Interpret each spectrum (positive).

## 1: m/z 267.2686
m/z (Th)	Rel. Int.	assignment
267.2668	0.72	precursor
249.2542	0.29
209.1550	0.20
199.8773	0.23
151.1485	0.35	C11H19+ (loss of C7H16O)
137.1369	0.34
125.1332	0.31	C9H17+ (loss of C9H18O)
123.1164	0.62	C9H15+ (loss of C9H20O)
111.1176	0.44	C8H15+ (loss of C10H20O)
109.1014	0.76	C8H13+ (loss of C10H22O)
107.0842	0.19
97.1017	1.00	C7H13+ (loss of C11H22O)
95.0859	0.58	C7H11+ (loss of C11H24O)
93.0696	0.27	C7H9+ (loss of C11H26O)
86.1026	0.19
85.1014	0.72	C6H13+ (loss of C12H22O)
83.0865	0.47	C6H11+ (loss of C12H24O)
81.0711	0.23
Assignment: Ion formula C18H35O+; adduct and structure open. Elutes at 8.1 min.

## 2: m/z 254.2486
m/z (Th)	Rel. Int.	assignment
254.2474	1.00	precursor
231.9951	0.08
212.2359	0.13	C14H30N+ (loss of C2H2O)
156.1736	0.19	C10H22N+ (loss of C6H10O)
125.1220	0.11
Assignment: Ion C16H32NO+, likely [M+H]+ of C16H31NO; structure open. Elutes at 9.4 min.

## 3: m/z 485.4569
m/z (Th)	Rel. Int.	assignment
483.3065	0.03
443.2837	0.16
442.2764	0.25
431.3246	0.04
284.2591	0.04
244.2236	0.04
243.2319	0.36	C15H31O2+
223.2337	0.03
213.1475	0.03
169.1950	0.41	C12H25+
127.1483	0.10	C9H19+
114.1314	0.07
113.1335	0.19	C8H17+
100.1189	0.04
99.1370	0.04
99.1170	0.11	C7H15+
85.1012	0.23	C6H13+
75.0443	1.00	C3H7O2+
Assignment: Ion formula C30H61O4+; adduct and structure open. Elutes at 7.9 min.
Ranked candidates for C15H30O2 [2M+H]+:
0.23 Dodecyl propionate, CCCCCCCCCCCCOC(=O)CC
0.06 2,5,7,7-tetramethyloctyl propanoate, CCC(=O)OCC(C)CCC(C)CC(C)(C)C
0.03 CCCCCC(CCCCC)COC(=O)CC (in silico)
0.03 2-butyloctyl propanoate, CCCCCCC(CCCC)COC(=O)CC (in silico)
0.65 other

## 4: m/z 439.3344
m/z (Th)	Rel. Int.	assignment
439.3387	0.05
437.4399	0.04
377.3505	0.02
312.1762	0.02
273.1456	0.02
272.1532	0.05
271.1458	0.35	C14H24O3P+ (loss of C12H24)
256.1071	0.08
233.0969	0.04
216.1460	0.02
216.0851	0.10
215.0833	1.00	C10H16O3P+
215.0372	0.02
213.1641	0.02
207.2157	0.02
191.1802	0.02
159.0197	0.44	C6H8O3P+
95.0487	0.02
Assignment: Ion C26H48O3P+, likely [M+H]+ of C26H47O3P; structure open. Class: Benzene and substituted derivatives. Elutes at 8.8 min.
Ranked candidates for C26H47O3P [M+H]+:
0.46 (2,4-ditert-butylphenyl) dodecyl hydrogen phosphite, CCCCCCCCCCCCOP(O)Oc1ccc(C(C)(C)C)cc1C(C)(C)C
0.04 [dodecoxy(octoxy)phosphoryl]benzene, CCCCCCCCCCCCOP(=O)(OCCCCCCCC)c1ccccc1
0.50 other

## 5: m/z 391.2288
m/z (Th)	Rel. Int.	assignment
389.2281	0.14
360.2111	0.23
359.2044	0.41	C14H27N6O5+ (loss of CH4O)
329.2195	0.19
322.1992	0.11
286.2542	0.07
284.1539	0.13
283.1548	1.00
282.0501	0.12
253.1322	0.15
208.1021	0.23
207.1016	1.00
178.0918	0.14
177.0901	0.98	C11H13O2+
177.0578	0.14
Assignment: Tentative: Hexa(methoxymethyl)melamine (C15H30N6O6, [M+H]+), COCN(COC)c1nc(N(COC)COC)nc(N(COC)COC)n1, or a close isomer. Belongs to Organonitrogen compounds. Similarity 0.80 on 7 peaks. Elutes at 9.5 min.

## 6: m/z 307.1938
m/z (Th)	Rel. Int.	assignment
307.1942	0.07	precursor
169.1989	0.02
164.8743	0.02
140.9984	0.02
140.0086	0.03
139.0056	0.19	C3H7O4S+ (loss of C12H24)
125.1345	0.02
122.9926	0.02
121.9974	0.05
121.0762	0.02
120.9947	1.00	C3H5O3S+ (loss of C12H26O)
111.1182	0.04
109.1056	0.02
102.9849	0.17	C3H3O2S+
99.1163	0.05	C7H15+
85.1006	0.04	C6H13+
83.0817	0.02
74.9907	0.02
Assignment: Ion C15H31O4S+, likely [M+H]+ of C15H30O4S; structure open. Class: Sulfonyls. Elutes at 7.5 min.

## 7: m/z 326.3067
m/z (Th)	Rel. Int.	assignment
304.2924	0.08
303.2944	0.08
287.2776	0.07
286.2812	0.12
285.2785	1.00	C18H37O2+ (loss of C2H3N)
277.0202	0.09
268.2670	0.10
267.2669	0.44	C18H35O+ (loss of C2H5NO)
243.8842	0.06
178.1645	0.10
162.1308	0.09
141.0917	0.07	C8H13O2+ (loss of C12H27N)
127.0761	0.10	C7H11O2+ (loss of C13H29N)
123.1154	0.10
97.1026	0.16
95.0849	0.12	C7H11+
89.0499	0.08
84.0886	0.07
Assignment: Ion formula C20H40NO2+; adduct and structure open. Elutes at 8.1 min.

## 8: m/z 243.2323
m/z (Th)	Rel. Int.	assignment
241.2560	0.04
226.1929	0.09
203.1407	0.11
113.1372	0.10
99.1136	0.16
93.0511	0.14
85.1022	0.96	C6H13+ (loss of C9H18O2)
75.0444	1.00	C3H7O2+ (loss of C12H24)
Assignment: Ion formula C15H31O2+; adduct and structure open. Elutes at 7.9 min.
Ranked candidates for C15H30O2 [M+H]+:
0.29 Dodecyl propionate, CCCCCCCCCCCCOC(=O)CC
0.71 other

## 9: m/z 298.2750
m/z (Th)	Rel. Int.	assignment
298.2737	0.09	precursor
276.2601	0.02
275.2565	0.07
258.2507	0.18
257.2470	1.00	C16H33O2+ (loss of C2H3N)
240.2392	0.09
239.2368	0.40	C16H31O+ (loss of C2H5NO)
221.2303	0.02
137.1340	0.01
123.1193	0.02
111.1157	0.02
109.1013	0.05	C8H13+ (loss of C10H23NO2)
103.0741	0.02
97.1008	0.03
95.0854	0.05	C7H11+
89.0591	0.02
83.0859	0.02
81.0685	0.02
Assignment: Ion formula C18H36NO2+; adduct and structure open. Elutes at 7.5 min.

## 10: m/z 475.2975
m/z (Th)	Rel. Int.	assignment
475.2959	0.78	precursor
473.3618	0.02
472.3744	0.02
460.2595	0.02
433.3334	0.02
421.2410	0.07
420.2389	0.21
419.3039	0.02
419.2350	1.00	C24H36O4P+ (loss of C4H8)
419.1803	0.02
404.2086	0.02
365.1747	0.02
364.1751	0.21
363.1711	0.78	C20H28O4P+ (loss of C8H16)
308.1132	0.10
307.1096	0.53	C16H20O4P+ (loss of C12H24)
252.0489	0.10
251.0473	0.48
Assignment: Ion C28H44O4P+, likely [M+H]+ of C28H43O4P; structure open. Class: Organic phosphoric acids and derivatives. Elutes at 7.6 min.
Ranked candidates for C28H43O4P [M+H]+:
0.47 bis(2,4-ditert-butylphenyl) hydrogen phosphate, CC(C)(C)c1ccc(OP(=O)(O)Oc2ccc(C(C)(C)C)cc2C(C)(C)C)c(C(C)(C)C)c1
0.53 other

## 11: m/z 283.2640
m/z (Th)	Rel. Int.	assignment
283.2618	0.61	precursor
266.2566	0.14
265.2517	1.00	C18H33O+ (loss of H2O)
259.8936	0.16
248.2451	0.24
247.2406	0.50	C18H31+ (loss of 2 H2O)
191.1773	0.22
157.1228	0.20	C9H17O2+ (loss of C9H18)
139.1177	0.16
129.0932	0.16
127.1475	0.17	C9H19+ (loss of C9H16O2)
121.0995	0.15
111.0807	0.15	C7H11O+ (loss of C11H24O)
109.1027	0.14
107.0848	0.12	C8H11+ (loss of C10H24O2)
93.0694	0.17	C7H9+ (loss of C11H26O2)
85.1006	0.18	C6H13+ (loss of C12H22O2)
83.0857	0.13	C6H11+
Assignment: Ion formula C18H35O2+; adduct and structure open. Elutes at 7.7 min.

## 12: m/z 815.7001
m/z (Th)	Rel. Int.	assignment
815.6957	0.18	precursor
813.6850	0.13
812.6739	0.01
794.6542	0.01
772.6678	0.02
770.6630	0.01
648.9152	0.01
609.2145	0.01
537.3145	0.01
423.3207	0.01
361.3690	0.01
339.2115	0.01
331.2744	0.01
305.1699	0.01
186.0796	0.01
185.0765	0.07
184.0734	1.00	C5H15NO4P+
86.0951	0.02
Assignment: Fragments are those of a sphingomyelin. Mass fits SM 42:1;O2, C47H95N2O6P, as [M+H]+. Only the total of carbons and double bonds is known. Elutes at 8.0 min.

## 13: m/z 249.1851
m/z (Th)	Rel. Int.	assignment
249.1840	1.00	precursor
177.1251	0.09
176.1195	0.36	C12H16O+•
162.0970	0.06
161.1275	0.12
161.0952	0.31	C11H13O+ (loss of C5H12O)
160.1239	0.46	C12H16+•
157.9713	0.03
151.0704	0.06
150.0676	0.18	C9H10O2+•
145.1209	0.03
133.1004	0.23	C10H13+ (loss of C6H12O2)
119.0811	0.06
118.0786	0.66	C9H10+•
115.9638	0.04
109.1005	0.03	C8H13+ (loss of C8H12O2)
91.0563	0.03
89.0393	0.03	C7H5+ (loss of C9H20O2)
Assignment: Ion formula C16H25O2+; adduct and structure open. Elutes at 7.8 min.

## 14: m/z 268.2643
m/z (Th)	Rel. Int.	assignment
268.2650	1.00	precursor
207.2163	0.34
207.1190	0.23
95.0863	0.68	C7H11+ (loss of C10H23NO)
Assignment: Ion formula C17H34NO+; adduct and structure open. Elutes at 9.5 min.

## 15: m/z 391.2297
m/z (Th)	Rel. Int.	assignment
389.3653	0.12
377.2210	0.09
374.3777	0.14
372.3823	0.08
360.1894	0.15
359.2057	0.28	C14H27N6O5+ (loss of CH4O)
286.1349	0.09
284.1569	0.23	C8H22N5O6+ (loss of C7H9N)
283.1488	0.93
208.0991	0.19
207.0994	0.70	C8H11N6O+ (loss of C7H20O5)
178.0887	0.15
177.0873	1.00
162.1338	0.21
122.0426	0.04
Assignment: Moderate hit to Hexa(methoxymethyl)melamine, COCN(COC)c1nc(N(COC)COC)nc(N(COC)COC)n1; C15H30N6O6 as [M+H]+. The formula is firmer than the structure. Class: Organonitrogen compounds. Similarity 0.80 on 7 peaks. Elutes at 9.4 min.

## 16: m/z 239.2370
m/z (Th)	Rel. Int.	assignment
239.2361	0.29	precursor
165.1670	0.06
151.1544	0.06
139.9868	0.06
137.1312	0.12
125.1199	0.05
123.1157	0.41	C9H15+ (loss of C7H16O)
111.1184	0.11
109.1329	0.06
109.1006	0.57	C8H13+ (loss of C8H18O)
99.1181	0.17
97.1014	0.22	C7H13+ (loss of C9H18O)
95.0862	1.00	C7H11+ (loss of C9H20O)
93.0705	0.08	C7H9+ (loss of C9H22O)
85.1004	0.48	C6H13+ (loss of C10H18O)
84.0893	0.06
83.0846	0.53	C6H11+ (loss of C10H20O)
81.0707	0.36	C6H9+ (loss of C10H22O)
Assignment: Ion formula C16H31O+; adduct and structure open. Class: Fatty Acyls. Elutes at 7.6 min.

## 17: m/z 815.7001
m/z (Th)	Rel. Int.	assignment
815.7000	0.18	precursor
813.6863	0.30
812.6606	0.02
773.6595	0.03
772.6334	0.02
578.9487	0.02
427.3038	0.02
423.2961	0.02
422.3079	0.02
413.2655	0.02
393.3082	0.03
391.3289	0.02
267.0942	0.02
185.0759	0.04
184.1264	0.02
184.1085	0.02
184.0728	1.00	C5H15NO4P+
177.0864	0.02
Assignment: Fragments are those of a sphingomyelin. Mass fits SM 42:1;O2, C47H95N2O6P, as [M+H]+. Elutes at 8.2 min.

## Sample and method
Source: Homo sapiens
MS platform: maXis
Dentition stage: Mixed
Clinical group: severe dental caries
Method: C18 reverse phase, ESI positive, maXis
Material: saliva
Extract: methanol-water (4:1)
Data set: Children Saliva
